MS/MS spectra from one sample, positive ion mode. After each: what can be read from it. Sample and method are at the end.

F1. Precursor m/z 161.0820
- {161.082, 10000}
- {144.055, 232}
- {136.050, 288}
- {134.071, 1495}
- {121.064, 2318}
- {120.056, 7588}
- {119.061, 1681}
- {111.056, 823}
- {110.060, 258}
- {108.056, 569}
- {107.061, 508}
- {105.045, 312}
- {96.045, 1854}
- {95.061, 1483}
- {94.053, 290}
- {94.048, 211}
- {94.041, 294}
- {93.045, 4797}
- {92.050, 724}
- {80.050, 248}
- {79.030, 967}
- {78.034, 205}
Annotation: Ion formula C8H9N4+; adduct and structure open. Estimated probability 1.00. RT 0.2 min.
Assigned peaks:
  161.082: precursor
  134.071: C7H8N3+ (loss of HCN)
  121.064: C6H7N3+•
  120.056: C6H6N3+ (loss of C2H3N)
  119.061: C7H7N2+ (loss of CH2N2)
  108.056: C5H6N3+ (loss of C3H3N)
  107.061: C6H7N2+ (loss of C2H2N2)
  105.045: C6H5N2+ (loss of C2H4N2)
  95.061: C5H7N2+ (loss of C3H2N2)
  93.045: C5H5N2+ (loss of C3H4N2)
  92.050: C6H6N+ (loss of C2H3N3)
  79.030: C4H3N2+ (loss of C4H6N2)

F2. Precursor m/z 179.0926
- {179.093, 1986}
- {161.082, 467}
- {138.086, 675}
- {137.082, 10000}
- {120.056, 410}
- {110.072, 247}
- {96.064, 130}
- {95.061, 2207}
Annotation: Ion formula C8H11N4O+; adduct and structure open. Estimated probability 1.00. RT 0.3 min.
Assigned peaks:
  179.093: precursor
  161.082: C8H9N4+ (loss of H2O)
  137.082: C6H9N4+ (loss of C2H2O)
  120.056: C6H6N3+ (loss of C2H5NO)
  95.061: C5H7N2+ (loss of C3H4N2O)

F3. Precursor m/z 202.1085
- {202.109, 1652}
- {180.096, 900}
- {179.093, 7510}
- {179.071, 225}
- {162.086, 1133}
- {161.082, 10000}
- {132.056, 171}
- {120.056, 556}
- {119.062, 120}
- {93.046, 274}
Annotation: Ion formula C10H12N5+; adduct and structure open. Estimated probability 0.99. RT 0.3 min.
Assigned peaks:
  202.109: precursor
  161.082: C8H9N4+ (loss of C2H3N)
  120.056: C6H6N3+ (loss of C4H6N2)

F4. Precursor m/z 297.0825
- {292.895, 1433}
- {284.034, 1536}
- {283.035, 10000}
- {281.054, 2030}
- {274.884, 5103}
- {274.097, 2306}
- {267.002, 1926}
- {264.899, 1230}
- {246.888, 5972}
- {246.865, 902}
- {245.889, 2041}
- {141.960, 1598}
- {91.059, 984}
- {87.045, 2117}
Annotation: Unknown. RT 0.9 min.

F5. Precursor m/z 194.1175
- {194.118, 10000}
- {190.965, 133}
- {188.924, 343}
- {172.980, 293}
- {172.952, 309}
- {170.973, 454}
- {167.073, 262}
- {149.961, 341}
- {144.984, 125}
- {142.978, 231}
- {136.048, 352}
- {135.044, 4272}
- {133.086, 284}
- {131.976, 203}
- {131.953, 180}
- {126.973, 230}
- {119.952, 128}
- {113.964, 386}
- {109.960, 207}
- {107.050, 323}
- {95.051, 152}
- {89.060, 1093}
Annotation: Ion formula C11H16NO2+; adduct and structure open. Estimated probability 0.99. RT 1.0 min.
Assigned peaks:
  194.118: precursor
  135.044: C8H7O2+ (loss of C3H9N)
  107.050: C7H7O+ (loss of C4H9NO)

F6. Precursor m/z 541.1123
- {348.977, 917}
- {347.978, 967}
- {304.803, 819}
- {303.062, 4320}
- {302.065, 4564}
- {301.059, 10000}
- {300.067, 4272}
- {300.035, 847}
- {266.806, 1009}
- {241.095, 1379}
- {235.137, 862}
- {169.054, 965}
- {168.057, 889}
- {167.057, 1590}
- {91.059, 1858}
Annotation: Unknown. RT 1.1 min.

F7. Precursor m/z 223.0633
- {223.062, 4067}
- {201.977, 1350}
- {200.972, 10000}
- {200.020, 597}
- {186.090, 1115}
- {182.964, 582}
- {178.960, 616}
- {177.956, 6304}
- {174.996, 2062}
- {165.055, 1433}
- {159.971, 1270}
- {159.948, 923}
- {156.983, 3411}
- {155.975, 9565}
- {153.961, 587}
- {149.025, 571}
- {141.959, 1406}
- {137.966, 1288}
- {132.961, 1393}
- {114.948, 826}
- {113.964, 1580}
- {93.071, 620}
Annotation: Unassigned. RT 1.2 min.

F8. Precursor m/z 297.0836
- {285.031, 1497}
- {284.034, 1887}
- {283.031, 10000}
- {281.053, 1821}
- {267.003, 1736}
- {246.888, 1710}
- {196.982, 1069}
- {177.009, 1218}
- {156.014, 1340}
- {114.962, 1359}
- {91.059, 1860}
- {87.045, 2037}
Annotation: Unassigned. RT 1.4 min.

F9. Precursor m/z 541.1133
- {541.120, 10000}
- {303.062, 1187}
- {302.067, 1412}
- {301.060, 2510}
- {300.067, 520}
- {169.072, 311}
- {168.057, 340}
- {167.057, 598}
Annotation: No confident match or formula. RT 1.9 min.

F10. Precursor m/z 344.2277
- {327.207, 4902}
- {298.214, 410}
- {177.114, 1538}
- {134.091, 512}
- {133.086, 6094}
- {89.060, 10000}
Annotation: C14H30O8, seen as [M+NH4]+; assigned to heptaethylene glycol, OCCOCCOCCOCCOCCOCCOCCO. Estimated probability 0.96. RT 1.9 min.
Possible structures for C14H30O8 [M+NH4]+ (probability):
  heptaethylene glycol, OCCOCCOCCOCCOCCOCCOCCO 0.96
  none of these 0.04
Assigned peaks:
  177.114: C11H15NO+•
  133.086: C6H13O3+ from *CCOCCOCCO
  89.060: C4H9O2+ from *CCOCCO

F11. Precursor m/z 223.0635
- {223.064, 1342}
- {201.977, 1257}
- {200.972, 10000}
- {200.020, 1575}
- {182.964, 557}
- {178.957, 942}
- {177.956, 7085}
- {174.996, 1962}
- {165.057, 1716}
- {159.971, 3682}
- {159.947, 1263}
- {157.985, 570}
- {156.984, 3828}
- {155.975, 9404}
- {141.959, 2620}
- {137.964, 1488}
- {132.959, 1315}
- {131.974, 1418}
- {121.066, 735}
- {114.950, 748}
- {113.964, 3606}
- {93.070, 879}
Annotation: Not annotated. RT 2.0 min.

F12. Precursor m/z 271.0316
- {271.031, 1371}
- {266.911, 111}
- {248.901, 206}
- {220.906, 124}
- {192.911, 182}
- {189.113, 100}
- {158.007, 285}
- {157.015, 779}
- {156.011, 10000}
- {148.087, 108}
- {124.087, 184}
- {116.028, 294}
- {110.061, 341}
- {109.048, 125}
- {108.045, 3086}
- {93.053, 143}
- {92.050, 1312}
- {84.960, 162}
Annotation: Level 2: sulfamethizole | C9H10N4O2S2 | [M+H]+ | Cc1nnc(NS(=O)(=O)c2ccc(N)cc2)s1. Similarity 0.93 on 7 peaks. RT 2.4 min.
Assigned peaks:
  271.031: precursor
  156.011: C6H6NO2S+ from *S(=O)(=O)c1ccc(N)cc1
  116.028: C3H6N3S+
  108.045: C6H6NO+
  92.050: C6H6N+ from *c1ccc(N)cc1

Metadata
MS platform: Q Exactive
Preparation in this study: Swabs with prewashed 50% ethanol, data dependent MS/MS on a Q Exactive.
Run type: pooled QC
Data set: MS Group 4 Person 4.1 through 4.4
MassIVE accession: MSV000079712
